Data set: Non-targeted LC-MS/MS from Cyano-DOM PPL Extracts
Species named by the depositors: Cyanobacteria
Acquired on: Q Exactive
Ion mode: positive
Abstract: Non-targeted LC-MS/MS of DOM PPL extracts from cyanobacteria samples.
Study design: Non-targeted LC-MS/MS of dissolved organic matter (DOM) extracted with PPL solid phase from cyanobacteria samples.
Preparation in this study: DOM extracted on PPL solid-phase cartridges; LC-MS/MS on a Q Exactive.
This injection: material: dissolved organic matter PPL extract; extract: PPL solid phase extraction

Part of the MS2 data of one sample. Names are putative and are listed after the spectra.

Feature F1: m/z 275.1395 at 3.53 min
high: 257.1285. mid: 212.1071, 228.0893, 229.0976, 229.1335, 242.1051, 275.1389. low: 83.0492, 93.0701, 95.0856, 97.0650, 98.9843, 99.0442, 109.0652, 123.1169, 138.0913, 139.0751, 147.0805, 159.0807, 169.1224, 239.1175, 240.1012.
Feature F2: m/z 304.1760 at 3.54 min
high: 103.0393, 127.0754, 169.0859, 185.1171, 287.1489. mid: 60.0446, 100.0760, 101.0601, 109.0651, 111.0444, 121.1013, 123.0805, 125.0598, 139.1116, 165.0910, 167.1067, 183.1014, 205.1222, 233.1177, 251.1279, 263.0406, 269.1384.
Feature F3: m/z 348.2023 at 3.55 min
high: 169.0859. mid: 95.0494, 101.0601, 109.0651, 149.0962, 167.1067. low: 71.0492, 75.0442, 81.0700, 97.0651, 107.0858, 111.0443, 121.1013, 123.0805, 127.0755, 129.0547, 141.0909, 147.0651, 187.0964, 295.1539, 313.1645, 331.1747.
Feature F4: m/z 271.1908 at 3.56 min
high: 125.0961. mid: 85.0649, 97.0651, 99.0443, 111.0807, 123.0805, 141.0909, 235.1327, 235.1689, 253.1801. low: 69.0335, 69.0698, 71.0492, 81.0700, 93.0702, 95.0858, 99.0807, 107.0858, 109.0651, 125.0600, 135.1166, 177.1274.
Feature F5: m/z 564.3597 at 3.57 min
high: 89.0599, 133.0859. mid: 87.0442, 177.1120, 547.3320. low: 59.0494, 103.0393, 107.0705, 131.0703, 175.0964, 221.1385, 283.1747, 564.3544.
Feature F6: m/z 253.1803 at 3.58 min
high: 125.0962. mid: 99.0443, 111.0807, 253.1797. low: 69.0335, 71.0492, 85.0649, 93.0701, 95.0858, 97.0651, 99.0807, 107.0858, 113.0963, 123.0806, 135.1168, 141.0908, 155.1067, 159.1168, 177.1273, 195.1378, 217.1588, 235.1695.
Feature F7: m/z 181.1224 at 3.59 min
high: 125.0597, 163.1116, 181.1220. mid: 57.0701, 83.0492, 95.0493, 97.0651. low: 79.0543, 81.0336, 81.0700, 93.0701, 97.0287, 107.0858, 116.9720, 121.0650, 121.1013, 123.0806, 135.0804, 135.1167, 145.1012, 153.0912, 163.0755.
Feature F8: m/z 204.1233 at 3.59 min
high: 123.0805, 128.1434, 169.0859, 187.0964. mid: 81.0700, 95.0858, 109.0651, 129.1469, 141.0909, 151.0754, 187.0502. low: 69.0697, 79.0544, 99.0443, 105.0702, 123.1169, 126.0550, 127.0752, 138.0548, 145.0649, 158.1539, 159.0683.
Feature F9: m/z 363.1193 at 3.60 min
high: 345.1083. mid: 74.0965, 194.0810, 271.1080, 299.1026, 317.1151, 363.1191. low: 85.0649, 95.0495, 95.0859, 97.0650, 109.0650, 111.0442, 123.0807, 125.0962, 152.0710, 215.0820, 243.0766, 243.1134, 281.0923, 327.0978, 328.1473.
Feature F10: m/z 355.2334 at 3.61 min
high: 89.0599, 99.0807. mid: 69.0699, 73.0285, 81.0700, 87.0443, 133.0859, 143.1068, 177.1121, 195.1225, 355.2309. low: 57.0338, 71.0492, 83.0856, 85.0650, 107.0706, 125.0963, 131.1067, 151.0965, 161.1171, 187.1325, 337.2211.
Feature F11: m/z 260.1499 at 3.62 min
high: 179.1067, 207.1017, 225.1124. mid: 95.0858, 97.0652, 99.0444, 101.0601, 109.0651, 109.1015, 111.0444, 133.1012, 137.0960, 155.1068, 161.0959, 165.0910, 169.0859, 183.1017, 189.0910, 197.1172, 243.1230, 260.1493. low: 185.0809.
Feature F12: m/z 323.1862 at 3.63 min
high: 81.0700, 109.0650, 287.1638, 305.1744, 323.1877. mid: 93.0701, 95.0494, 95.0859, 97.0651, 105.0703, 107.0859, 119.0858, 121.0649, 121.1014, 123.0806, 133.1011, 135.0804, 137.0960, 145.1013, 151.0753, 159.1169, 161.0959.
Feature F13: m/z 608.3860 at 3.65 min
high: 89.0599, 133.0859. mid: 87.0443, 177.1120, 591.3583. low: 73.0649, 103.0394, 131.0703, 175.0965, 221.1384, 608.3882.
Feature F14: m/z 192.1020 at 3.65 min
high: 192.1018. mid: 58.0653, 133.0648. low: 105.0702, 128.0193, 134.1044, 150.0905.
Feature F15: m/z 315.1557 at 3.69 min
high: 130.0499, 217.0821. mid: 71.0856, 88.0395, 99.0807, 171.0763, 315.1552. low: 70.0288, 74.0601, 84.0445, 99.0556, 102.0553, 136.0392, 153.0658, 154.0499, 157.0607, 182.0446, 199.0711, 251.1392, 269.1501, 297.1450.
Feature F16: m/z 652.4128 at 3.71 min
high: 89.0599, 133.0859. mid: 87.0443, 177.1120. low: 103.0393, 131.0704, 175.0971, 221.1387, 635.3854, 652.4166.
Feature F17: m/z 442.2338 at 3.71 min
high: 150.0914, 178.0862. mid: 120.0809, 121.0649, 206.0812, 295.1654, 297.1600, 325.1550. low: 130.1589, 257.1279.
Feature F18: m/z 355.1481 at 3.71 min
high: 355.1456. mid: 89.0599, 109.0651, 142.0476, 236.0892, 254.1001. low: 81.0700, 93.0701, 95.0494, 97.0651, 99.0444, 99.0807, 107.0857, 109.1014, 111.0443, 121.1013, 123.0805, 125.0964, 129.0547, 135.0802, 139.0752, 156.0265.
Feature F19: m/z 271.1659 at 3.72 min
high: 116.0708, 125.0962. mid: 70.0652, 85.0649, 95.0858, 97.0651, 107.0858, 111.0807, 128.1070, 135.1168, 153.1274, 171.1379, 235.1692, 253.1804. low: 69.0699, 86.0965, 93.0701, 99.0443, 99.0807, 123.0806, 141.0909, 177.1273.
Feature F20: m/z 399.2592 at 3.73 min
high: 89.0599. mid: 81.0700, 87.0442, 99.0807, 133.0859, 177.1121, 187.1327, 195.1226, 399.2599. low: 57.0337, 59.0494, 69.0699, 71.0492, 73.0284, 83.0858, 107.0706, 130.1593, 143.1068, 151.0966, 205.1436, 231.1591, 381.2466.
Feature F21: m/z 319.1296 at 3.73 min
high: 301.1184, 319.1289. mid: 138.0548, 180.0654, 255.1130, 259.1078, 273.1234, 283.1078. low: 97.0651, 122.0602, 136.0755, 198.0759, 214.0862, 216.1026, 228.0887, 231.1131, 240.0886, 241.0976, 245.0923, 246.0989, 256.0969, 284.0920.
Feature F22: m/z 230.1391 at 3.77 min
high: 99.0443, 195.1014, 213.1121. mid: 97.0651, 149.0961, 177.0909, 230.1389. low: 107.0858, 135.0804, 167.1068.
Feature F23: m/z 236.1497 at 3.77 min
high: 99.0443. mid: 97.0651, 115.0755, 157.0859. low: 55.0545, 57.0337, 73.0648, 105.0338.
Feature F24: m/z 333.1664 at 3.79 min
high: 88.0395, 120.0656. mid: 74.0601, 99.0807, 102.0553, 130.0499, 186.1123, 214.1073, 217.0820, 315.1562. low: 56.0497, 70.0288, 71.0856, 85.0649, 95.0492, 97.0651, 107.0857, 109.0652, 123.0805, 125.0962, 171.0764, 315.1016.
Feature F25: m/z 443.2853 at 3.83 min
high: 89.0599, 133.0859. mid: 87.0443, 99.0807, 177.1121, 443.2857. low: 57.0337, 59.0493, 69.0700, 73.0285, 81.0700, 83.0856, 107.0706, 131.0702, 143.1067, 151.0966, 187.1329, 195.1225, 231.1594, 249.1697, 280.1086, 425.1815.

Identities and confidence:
F1 (275.1395): Ion C15H19N2O3+, likely [M+H]+ of C15H18N2O3; structure open.
Assigned peaks: 97.0650 = C6H9O+ (loss of C9H10N2O2) | 109.0652 = C7H9O+ (loss of C8H10N2O2) | 139.0751 = C8H11O2+ (loss of C7H8N2O) | 147.0805 = C10H11O+ (loss of C5H8N2O2) | 159.0807 = C11H11O+ (loss of C4H8N2O2) | 212.1071 = C14H14NO+ (loss of CH5NO2) | 228.0893 = C13H12N2O2+• | 229.0976 = C13H13N2O2+ (loss of C2H6O) | 229.1335 = C14H17N2O+ (loss of CH2O2) | 239.1175 = C15H15N2O+ (loss of 2 H2O) | 242.1051 = C14H14N2O2+• | 257.1285 = C15H17N2O2+ (loss of H2O) | 275.1389 = precursor
F2 (304.1760): Ion formula C14H26NO6+; adduct and structure open. (p = 1.00).
Assigned peaks: 101.0601 = C5H9O2+ | 103.0393 = C4H7O3+ | 109.0651 = C7H9O+ (loss of C7H17NO5) | 111.0444 = C6H7O2+ (loss of C8H19NO4) | 121.1013 = C9H13+ (loss of C5H13NO6) | 123.0805 = C8H11O+ (loss of C6H15NO5) | 125.0598 = C7H9O2+ (loss of C7H17NO4) | 127.0754 = C7H11O2+ (loss of C7H15NO4) | 139.1116 = C9H15O+ (loss of C5H11NO5) | 165.0910 = C10H13O2+ (loss of C4H13NO4) | 167.1067 = C10H15O2+ (loss of C4H11NO4) | 169.0859 = C9H13O3+ (loss of C5H13NO3) | 183.1014 = C10H15O3+ (loss of C4H11NO3) | 185.1171 = C10H17O3+ (loss of C4H9NO3) | 205.1222 = C13H17O2+ (loss of CH9NO4) | 233.1177 = C14H17O3+ (loss of H9NO3) | 251.1279 = C14H19O4+ (loss of 2 H2O + NH3) | 269.1384 = C14H21O5+ (loss of H2O + NH3) | 287.1489 = C14H23O6+ (loss of NH3)
F3 (348.2023): Ion C16H30NO7+, likely [M+NH4]+ of C16H26O7; structure open. (p = 0.94).
Assigned peaks: 71.0492 = C4H7O+ | 75.0442 = C3H7O2+ | 81.0700 = C6H9+ | 95.0494 = C6H7O+ | 97.0651 = C6H9O+ | 101.0601 = C5H9O2+ | 107.0858 = C8H11+ | 109.0651 = C7H9O+ | 111.0443 = C6H7O2+ | 121.1013 = C9H13+ | 123.0805 = C8H11O+ | 127.0755 = C7H11O2+ | 147.0651 = C6H11O4+ | 149.0962 = C10H13O+ (loss of C6H17NO6) | 167.1067 = C10H15O2+ (loss of C6H15NO5) | 169.0859 = C9H13O3+ (loss of C7H17NO4) | 187.0964 = C9H15O4+ (loss of C7H15NO3) | 313.1645 = C16H25O6+ (loss of H2O + NH3)
F4 (271.1908): Ion formula C15H27O4+; adduct and structure open. (p = 1.00).
Assigned peaks: 69.0335 = C4H5O+ | 69.0698 = C5H9+ | 71.0492 = C4H7O+ | 81.0700 = C6H9+ (loss of C9H18O4) | 85.0649 = C5H9O+ (loss of C10H18O3) | 93.0702 = C7H9+ (loss of C8H18O4) | 95.0858 = C7H11+ (loss of C8H16O4) | 97.0651 = C6H9O+ (loss of C9H18O3) | 99.0443 = C5H7O2+ (loss of C10H20O2) | 99.0807 = C6H11O+ (loss of C9H16O3) | 107.0858 = C8H11+ (loss of C7H16O4) | 109.0651 = C7H9O+ (loss of C8H18O3) | 111.0807 = C7H11O+ (loss of C8H16O3) | 123.0805 = C8H11O+ (loss of C7H16O3) | 125.0600 = C7H9O2+ (loss of C8H18O2) | 125.0961 = C8H13O+ (loss of C7H14O3) | 135.1166 = C10H15+ (loss of C5H12O4) | 141.0909 = C8H13O2+ (loss of C7H14O2) | 177.1274 = C12H17O+ (loss of C3H10O3) | 235.1689 = C15H23O2+ (loss of 2 H2O) | 253.1801 = C15H25O3+ (loss of H2O)
F5 (564.3597): C24H50O13, seen as [M+NH4]+. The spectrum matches dodecaethylene glycol, OCCOCCOCCOCCOCCOCCOCCOCCOCCOCCOCCOCCO (MSI level 2). Compound class: Organic oxygen compounds / Organooxygen compounds.
Assigned peaks: 87.0442 = C4H7O2+ | 89.0599 = C4H9O2+ | 131.0703 = C6H11O3+ | 133.0859 = C6H13O3+ | 175.0964 = C8H15O4+ | 177.1120 = C8H17O4+ | 221.1385 = C10H21O5+ | 547.3320 = C24H51O13+ (loss of NH3) | 564.3544 = precursor
F6 (253.1803): Ion formula C15H25O3+; adduct and structure open. (p = 1.00).
Assigned peaks: 69.0335 = C4H5O+ (loss of C11H20O2) | 85.0649 = C5H9O+ (loss of C10H16O2) | 99.0443 = C5H7O2+ (loss of C10H18O) | 111.0807 = C7H11O+ (loss of C8H14O2) | 125.0962 = C8H13O+ (loss of C7H12O2) | 141.0908 = C8H13O2+ (loss of C7H12O) | 177.1273 = C12H17O+ (loss of C3H8O2) | 235.1695 = C15H23O2+ (loss of H2O) | 253.1797 = precursor
F7 (181.1224): Ion C11H17O2+, likely [M+H]+ of C11H16O2; structure open. (p = 0.84).
Possible structures for C11H16O2 [M+H]+ (probability): Dihydroactinidiolide, CC1(C)CCCC2(C)OC(=O)C=C12, p=36% | 4-(4-methylpent-3-enyl)-2,3-dihydropyran-6-one, CC(C)=CCCC1=CC(=O)OCC1, p=5% | something else, p=59%
Assigned peaks: 57.0701 = C4H9+ (loss of C7H8O2) | 83.0492 = C5H7O+ (loss of C6H10O) | 93.0701 = C7H9+ (loss of C4H8O2) | 95.0493 = C6H7O+ (loss of C5H10O) | 97.0651 = C6H9O+ (loss of C5H8O) | 107.0858 = C8H11+ (loss of C3H6O2) | 121.0650 = C8H9O+ (loss of C3H8O) | 121.1013 = C9H13+ (loss of C2H4O2) | 125.0597 = C7H9O2+ (loss of C4H8) | 135.0804 = C9H11O+ (loss of C2H6O) | 135.1167 = C10H15+ (loss of CH2O2) | 145.1012 = C11H13+ (loss of 2 H2O) | 163.1116 = C11H15O+ (loss of H2O) | 181.1220 = precursor
F8 (204.1233): Ion formula C9H18NO4+; adduct and structure open. (p = 1.00).
Assigned peaks: 79.0544 = C6H7+ (loss of C3H11NO4) | 81.0700 = C6H9+ (loss of C3H9NO4) | 95.0858 = C7H11+ (loss of C2H7NO4) | 105.0702 = C8H9+ (loss of CH9NO4) | 109.0651 = C7H9O+ (loss of C2H9NO3) | 123.0805 = C8H11O+ (loss of CH7NO3) | 127.0752 = C7H11O2+ (loss of C2H7NO2) | 141.0909 = C8H13O2+ (loss of CH5NO2) | 151.0754 = C9H11O2+ (loss of 2 H2O + NH3) | 169.0859 = C9H13O3+ (loss of H2O + NH3) | 187.0964 = C9H15O4+ (loss of NH3)
F9 (363.1193): Ion C17H19N2O7+, likely [M+H]+ of C17H18N2O7; structure open.
Assigned peaks: 74.0965 = C4H12N+ | 85.0649 = C5H9O+ | 95.0495 = C6H7O+ | 95.0859 = C7H11+ | 97.0650 = C6H9O+ | 109.0650 = C7H9O+ | 111.0442 = C6H7O2+ | 123.0807 = C8H11O+ | 125.0962 = C8H13O+ | 152.0710 = C8H10NO2+ | 194.0810 = C10H12NO3+ (loss of C7H7NO4) | 215.0820 = C12H11N2O2+ (loss of C5H8O5) | 243.0766 = C13H11N2O3+ (loss of C4H8O4) | 243.1134 = C14H15N2O2+ (loss of C3H4O5) | 271.1080 = C15H15N2O3+ (loss of C2H4O4) | 281.0923 = C16H13N2O3+ (loss of CH6O4) | 299.1026 = C16H15N2O4+ (loss of CH2O2 + H2O) | 317.1151 = C16H17N2O5+ (loss of CH2O2) | 327.0978 = C17H15N2O5+ (loss of 2 H2O) | 345.1083 = C17H17N2O6+ (loss of H2O) | 363.1191 = precursor
F10 (355.2334): Ion C16H35O8+, likely [M+H]+ of C16H34O8; structure open. Likely class: Organooxygen compounds. (p = 0.96).
Possible structures for C16H34O8 [M+H]+ (probability): CCC(CO)(COCCOCCO)COCCOCCOCCO (in silico), p=15% | something else, p=85%
Assigned peaks: 57.0338 = C3H5O+ | 69.0699 = C5H9+ | 71.0492 = C4H7O+ | 73.0285 = C3H5O2+ | 81.0700 = C6H9+ | 83.0856 = C6H11+ | 87.0443 = C4H7O2+ | 89.0599 = C4H9O2+ | 99.0807 = C6H11O+ | 107.0706 = C4H11O3+ | 133.0859 = C6H13O3+ | 143.1068 = C8H15O2+ | 161.1171 = C8H17O3+ (loss of C8H18O5) | 177.1121 = C8H17O4+ (loss of C8H18O4) | 187.1325 = C10H19O3+ (loss of C6H16O5) | 195.1225 = C8H19O5+ (loss of C8H16O3) | 337.2211 = C16H33O7+ (loss of H2O) | 355.2309 = precursor
F11 (260.1499): Ion formula C12H22NO5+; adduct and structure open.
Assigned peaks: 95.0858 = C7H11+ (loss of C5H11NO5) | 97.0652 = C6H9O+ (loss of C6H13NO4) | 99.0444 = C5H7O2+ (loss of C7H15NO3) | 101.0601 = C5H9O2+ (loss of C7H13NO3) | 109.0651 = C7H9O+ (loss of C5H13NO4) | 109.1015 = C8H13+ (loss of C4H9NO5) | 111.0444 = C6H7O2+ (loss of C6H15NO3) | 133.1012 = C10H13+ (loss of C2H9NO5) | 137.0960 = C9H13O+ (loss of C3H9NO4) | 155.1068 = C9H15O2+ (loss of C3H7NO3) | 161.0959 = C11H13O+ (loss of CH9NO4) | 165.0910 = C10H13O2+ (loss of C2H9NO3) | 169.0859 = C9H13O3+ (loss of C3H9NO2) | 179.1067 = C11H15O2+ (loss of CH7NO3) | 183.1017 = C10H15O3+ (loss of C2H7NO2) | 185.0809 = C9H13O4+ (loss of C3H9NO) | 189.0910 = C12H13O2+ (loss of H9NO3) | 197.1172 = C11H17O3+ (loss of CH5NO2) | 207.1017 = C12H15O3+ (loss of 2 H2O + NH3) | 225.1124 = C12H17O4+ (loss of H2O + NH3) | 243.1230 = C12H19O5+ (loss of NH3) | 260.1493 = precursor
F12 (323.1862): Ion formula C18H27O5+; adduct and structure open. (p = 0.99).
Assigned peaks: 81.0700 = C6H9+ | 93.0701 = C7H9+ | 95.0494 = C6H7O+ | 95.0859 = C7H11+ | 97.0651 = C6H9O+ | 105.0703 = C8H9+ | 107.0859 = C8H11+ | 109.0650 = C7H9O+ | 119.0858 = C9H11+ | 121.0649 = C8H9O+ | 121.1014 = C9H13+ | 123.0806 = C8H11O+ | 133.1011 = C10H13+ (loss of C8H14O5) | 135.0804 = C9H11O+ (loss of C9H16O4) | 137.0960 = C9H13O+ (loss of C9H14O4) | 145.1013 = C11H13+ (loss of C7H14O5) | 151.0753 = C9H11O2+ (loss of C9H16O3) | 159.1169 = C12H15+ (loss of C6H12O5) | 161.0959 = C11H13O+ (loss of C7H14O4) | 287.1638 = C18H23O3+ (loss of 2 H2O) | 305.1744 = C18H25O4+ (loss of H2O) | 323.1877 = precursor
F13 (608.3860): Tentative: HO-PEG13-OH (C26H54O14, [M+NH4]+), OCCOCCOCCOCCOCCOCCOCCOCCOCCOCCOCCOCCOCCO, or a close isomer.
Assigned peaks: 73.0649 = C4H9O+ | 87.0443 = C4H7O2+ | 89.0599 = C4H9O2+ | 133.0859 = C6H13O3+ | 177.1120 = C8H17O4+ | 221.1384 = C10H21O5+ | 608.3882 = precursor
F14 (192.1020): Best ion formula, uncertain: C11H14NO2+. (p = 0.82).
Assigned peaks: 58.0653 = C3H8N+ (loss of C8H6O2) | 105.0702 = C8H9+ (loss of C3H5NO2) | 133.0648 = C9H9O+ (loss of C2H5NO) | 192.1018 = precursor
F15 (315.1557): Ion formula C14H23N2O6+; adduct and structure open. (p = 1.00).
Assigned peaks: 71.0856 = C5H11+ | 84.0445 = C4H6NO+ | 88.0395 = C3H6NO2+ | 99.0807 = C6H11O+ | 130.0499 = C5H8NO3+ (loss of C9H15NO3) | 157.0607 = C6H9N2O3+ (loss of C8H14O3) | 171.0763 = C7H11N2O3+ (loss of C7H12O3) | 182.0446 = C8H8NO4+ (loss of C6H15NO2) | 199.0711 = C8H11N2O4+ (loss of C6H12O2) | 217.0821 = C8H13N2O5+ (loss of C6H10O) | 297.1450 = C14H21N2O5+ (loss of H2O) | 315.1552 = precursor
F16 (652.4128): Formula C28H58O15, ion [M+NH4]+. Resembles HO-PEG14-OH (OCCOCCOCCOCCOCCOCCOCCOCCOCCOCCOCCOCCOCCOCCO) but not peak for peak; possibly an isomer.
Assigned peaks: 87.0443 = C4H7O2+ | 89.0599 = C4H9O2+ | 131.0704 = C6H11O3+ | 133.0859 = C6H13O3+ | 175.0971 = C8H15O4+ | 177.1120 = C8H17O4+ | 221.1387 = C10H21O5+ | 635.3854 = C28H59O15+ (loss of NH3) | 652.4166 = precursor
F17 (442.2338): Ion C24H32N3O5+, likely [M+H]+ of C24H31N3O5; structure open. Likely class: Carboxylic acids and derivatives. (p = 0.99).
Assigned peaks: 120.0809 = C8H10N+ | 121.0649 = C8H9O+ | 150.0914 = C9H12NO+ | 178.0862 = C10H12NO2+ | 206.0812 = C11H12NO3+ | 295.1654 = C15H23N2O4+ (loss of C9H9NO) | 297.1600 = C18H21N2O2+ (loss of C6H11NO3) | 325.1550 = C19H21N2O3+ (loss of C5H11NO2)
F18 (355.1481): Ion C14H24N2NaO7+, likely [M+Na]+ of C14H24N2O7; structure open. Likely class: Carboxylic acids and derivatives. Another ion of the same compound would help confirm this. (p = 0.92).
Assigned peaks: 81.0700 = C6H9+ | 89.0599 = C4H9O2+ | 93.0701 = C7H9+ | 95.0494 = C6H7O+ | 97.0651 = C6H9O+ | 99.0444 = C5H7O2+ | 99.0807 = C6H11O+ | 107.0857 = C8H11+ | 109.0651 = C7H9O+ | 109.1014 = C8H13+ | 111.0443 = C6H7O2+ | 121.1013 = C9H13+ | 123.0805 = C8H11O+ | 125.0964 = C8H13O+ | 129.0547 = C6H9O3+ | 135.0802 = C9H11O+ | 139.0752 = C8H11O2+ | 142.0476 = C4H9NNaO3+ | 156.0265 = C4H7NNaO4+ (loss of C10H17NO3) | 236.0892 = C10H15NNaO4+ (loss of C4H9NO3) | 254.1001 = C10H17NNaO5+ (loss of C4H7NO2) | 355.1456 = precursor
F19 (271.1659): Ion formula C13H23N2O4+; adduct and structure open. Likely class: Carboxylic acids and derivatives. (p = 1.00).
Assigned peaks: 69.0699 = C5H9+ | 70.0652 = C4H8N+ | 85.0649 = C5H9O+ (loss of C8H14N2O3) | 86.0965 = C5H12N+ (loss of C8H11NO4) | 93.0701 = C7H9+ (loss of C6H14N2O4) | 95.0858 = C7H11+ (loss of C6H12N2O4) | 97.0651 = C6H9O+ (loss of C7H14N2O3) | 99.0443 = C5H7O2+ (loss of C8H16N2O2) | 99.0807 = C6H11O+ (loss of C7H12N2O3) | 107.0858 = C8H11+ (loss of C5H12N2O4) | 111.0807 = C7H11O+ (loss of C6H12N2O3) | 116.0708 = C5H10NO2+ (loss of C8H13NO2) | 123.0806 = C8H11O+ (loss of C5H12N2O3) | 125.0962 = C8H13O+ (loss of C5H10N2O3) | 128.1070 = C7H14NO+ (loss of C6H9NO3) | 135.1168 = C10H15+ (loss of C3H8N2O4) | 141.0909 = C8H13O2+ (loss of C5H10N2O2) | 153.1274 = C10H17O+ (loss of C3H6N2O3) | 171.1379 = C10H19O2+ (loss of C3H4N2O2) | 177.1273 = C12H17O+ (loss of CH6N2O3)
F20 (399.2592): Ion C18H39O9+, likely [M+H]+ of C18H38O9; structure open. Likely class: Organooxygen compounds. (p = 0.98).
Possible structures for C18H38O9 [M+H]+ (probability): CCC(CO)(COCCOCCOCCO)COCCOCCOCCO (in silico), p=8% | CCC(COCCOCCO)(COCCOCCO)COCCOCCO, p=5% | something else, p=87%
Assigned peaks: 69.0699 = C5H9+ | 73.0284 = C3H5O2+ | 81.0700 = C6H9+ | 87.0442 = C4H7O2+ | 89.0599 = C4H9O2+ | 99.0807 = C6H11O+ | 107.0706 = C4H11O3+ | 133.0859 = C6H13O3+ | 143.1068 = C8H15O2+ | 177.1121 = C8H17O4+ | 187.1327 = C10H19O3+ | 195.1226 = C8H19O5+ | 399.2599 = precursor
F21 (319.1296): Ion C16H19N2O5+, likely [M+H]+ of C16H18N2O5; structure open. (p = 0.91).
Assigned peaks: 122.0602 = C7H8NO+ (loss of C9H11NO4) | 138.0548 = C7H8NO2+ (loss of C9H11NO3) | 180.0654 = C9H10NO3+ (loss of C7H9NO2) | 198.0759 = C9H12NO4+ (loss of C7H7NO) | 231.1131 = C13H15N2O2+ (loss of C3H4O3) | 241.0976 = C14H13N2O2+ (loss of C2H6O3) | 255.1130 = C15H15N2O2+ (loss of CH2O2 + H2O) | 256.0969 = C15H14NO3+ (loss of CH5NO2) | 259.1078 = C14H15N2O3+ (loss of C2H4O2) | 273.1234 = C15H17N2O3+ (loss of CH2O2) | 283.1078 = C16H15N2O3+ (loss of 2 H2O) | 301.1184 = C16H17N2O4+ (loss of H2O) | 319.1289 = precursor
F22 (230.1391): Ion formula C11H20NO4+; adduct and structure open. Likely class: Lactones. (p = 1.00).
Assigned peaks: 97.0651 = C6H9O+ (loss of C5H11NO3) | 99.0443 = C5H7O2+ (loss of C6H13NO2) | 135.0804 = C9H11O+ (loss of C2H9NO3) | 149.0961 = C10H13O+ (loss of CH7NO3) | 177.0909 = C11H13O2+ (loss of 2 H2O + NH3) | 195.1014 = C11H15O3+ (loss of H2O + NH3) | 213.1121 = C11H17O4+ (loss of NH3) | 230.1389 = precursor
F23 (236.1497): Ion formula C10H22NO5+; adduct and structure open. (p = 0.99).
Assigned peaks: 97.0651 = C6H9O+ (loss of C4H13NO4) | 99.0443 = C5H7O2+ (loss of C5H15NO3) | 115.0755 = C6H11O2+ (loss of C4H11NO3) | 157.0859 = C8H13O3+ (loss of C2H9NO2)
F24 (333.1664): Ion C14H25N2O7+, likely [M+H]+ of C14H24N2O7; structure open. Likely class: Carboxylic acids and derivatives. (p = 0.99).
Possible structures for C14H24N2O7 [M+H]+ (probability): CCCCCC(=O)NC(CC(=O)O)C(=O)NC(C(=O)O)C(C)O (in silico), p=19% | something else, p=81%
Assigned peaks: 56.0497 = C3H6N+ | 70.0288 = C3H4NO+ | 71.0856 = C5H11+ | 74.0601 = C3H8NO+ | 88.0395 = C3H6NO2+ | 95.0492 = C6H7O+ | 97.0651 = C6H9O+ | 99.0807 = C6H11O+ | 102.0553 = C4H8NO2+ | 107.0857 = C8H11+ | 120.0656 = C4H10NO3+ | 123.0805 = C8H11O+ | 125.0962 = C8H13O+ | 130.0499 = C5H8NO3+ | 171.0764 = C7H11N2O3+ (loss of C7H14O4) | 186.1123 = C9H16NO3+ (loss of C5H9NO4) | 214.1073 = C10H16NO4+ (loss of C4H9NO3) | 217.0820 = C8H13N2O5+ (loss of C6H12O2) | 315.1562 = C14H23N2O6+ (loss of H2O)
F25 (443.2853): Ion C20H43O10+, likely [M+H]+ of C20H42O10; structure open. (p = 0.97).
Possible structures for C20H42O10 [M+H]+ (probability): CCC(CO)(COCCOCCOCCO)COCCOCCOCCOCCO (in silico), p=8% | CCC(COCCOCCO)(COCCOCCO)COCCOCCOCCO, p=7% | CCC(O)COCCOCCOCCOCCOCCOCCOCCOCCO, p=4% | OCCOCCOCCOCCOCCCCC(O)COCCOCCOCCO (in silico), p=3% | something else, p=78%
Assigned peaks: 73.0285 = C3H5O2+ | 81.0700 = C6H9+ | 87.0443 = C4H7O2+ | 89.0599 = C4H9O2+ | 99.0807 = C6H11O+ | 133.0859 = C6H13O3+ | 143.1067 = C8H15O2+ | 151.0966 = C6H15O4+ | 177.1121 = C8H17O4+ | 187.1329 = C10H19O3+ | 195.1225 = C8H19O5+ | 231.1594 = C12H23O4+ | 443.2857 = precursor
